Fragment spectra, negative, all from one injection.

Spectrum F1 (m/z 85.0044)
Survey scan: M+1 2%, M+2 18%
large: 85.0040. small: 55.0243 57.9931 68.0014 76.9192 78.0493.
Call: Ion C2HN2O2-, likely [M-H]- of C2H2N2O2; structure open. Confidence 0.97. Retention 39 s. Collision energy 35.
Assigned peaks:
  57.9931 = CNO2- loss of HCN
  68.0014 = C2N2O-•
  85.0040 = C2HN2O2- precursor
Ranked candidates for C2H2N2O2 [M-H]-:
  0.29 1-cyano-N-hydroxyformamide, N#CC(=O)NO
  0.08 Furoxan, [O-][n+]1ccno1
  0.63 something else

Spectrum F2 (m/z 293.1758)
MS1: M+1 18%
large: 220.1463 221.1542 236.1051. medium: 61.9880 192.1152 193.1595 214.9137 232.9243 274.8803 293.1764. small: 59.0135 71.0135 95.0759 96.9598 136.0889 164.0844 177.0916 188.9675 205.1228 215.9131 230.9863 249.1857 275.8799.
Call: Ion formula C17H25O4-; adduct and structure open. Class: Prenol lipids. Confidence 1.00. Retention 42 s. Collision energy 35.
Assigned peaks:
  192.1152 = C12H16O2-•
  193.1595 = C13H21O-
  205.1228 = C13H17O2- loss of C4H8O2
  220.1463 = C14H20O2-•
  221.1542 = C14H21O2- loss of C3H4O2
  236.1051 = C13H16O4-•
  249.1857 = C16H25O2- loss of CO2
  293.1764 = C17H25O4- precursor

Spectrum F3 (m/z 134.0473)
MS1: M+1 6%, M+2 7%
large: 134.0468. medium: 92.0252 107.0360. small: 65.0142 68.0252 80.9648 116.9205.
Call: Adenine, C5H5N5, [M-H]-, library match (level 2). SMILES Nc1ncnc2[nH]cnc12. Retention 42 s. Collision energy 35.
Assigned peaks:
  65.0142 = C3HN2- loss of C2H3N3
  92.0252 = C4H2N3- loss of CH2N2
  107.0360 = C4H3N4- loss of HCN
  134.0468 = C5H4N5- precursor

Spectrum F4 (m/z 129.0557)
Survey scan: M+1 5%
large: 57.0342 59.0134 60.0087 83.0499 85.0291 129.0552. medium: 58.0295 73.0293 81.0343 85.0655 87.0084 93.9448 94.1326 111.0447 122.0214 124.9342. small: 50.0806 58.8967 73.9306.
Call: Ion formula C6H9O3-; adduct and structure open. Confidence 1.00. Retention 44 s. Collision energy 35.
Assigned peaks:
  57.0342 = C3H5O- loss of C3H4O2
  59.0134 = C2H3O2- loss of C4H6O
  73.0293 = C3H5O2- loss of C3H4O
  81.0343 = C5H5O- loss of CH4O2
  83.0499 = C5H7O- loss of CH2O2
  85.0291 = C4H5O2- loss of C2H4O
  85.0655 = C5H9O- loss of CO2
  87.0084 = C3H3O3- loss of C3H6
  111.0447 = C6H7O2- loss of H2O
  129.0552 = C6H9O3- precursor

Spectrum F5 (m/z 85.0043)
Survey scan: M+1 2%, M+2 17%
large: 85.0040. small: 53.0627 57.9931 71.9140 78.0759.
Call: Ion C2HN2O2-, likely [M-H]- of C2H2N2O2; structure open. Confidence 0.93. Retention 44 s. Collision energy 35.
Assigned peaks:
  57.9931 = CNO2- loss of HCN
  85.0040 = C2HN2O2- precursor
Ranked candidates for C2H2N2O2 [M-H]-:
  0.28 1-cyano-N-hydroxyformamide, N#CC(=O)NO
  0.72 something else

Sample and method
Organism: Homo sapiens
Acquired on: Thermo Orbitrap Fusion Lumos Tribrid
Sample metadata: material: pre-infusion CD19 CAR-T cells; clinical group: leukemia; method: HILIC negative mode; sample source: CAR-T cells; outcome: Long term responders
Study: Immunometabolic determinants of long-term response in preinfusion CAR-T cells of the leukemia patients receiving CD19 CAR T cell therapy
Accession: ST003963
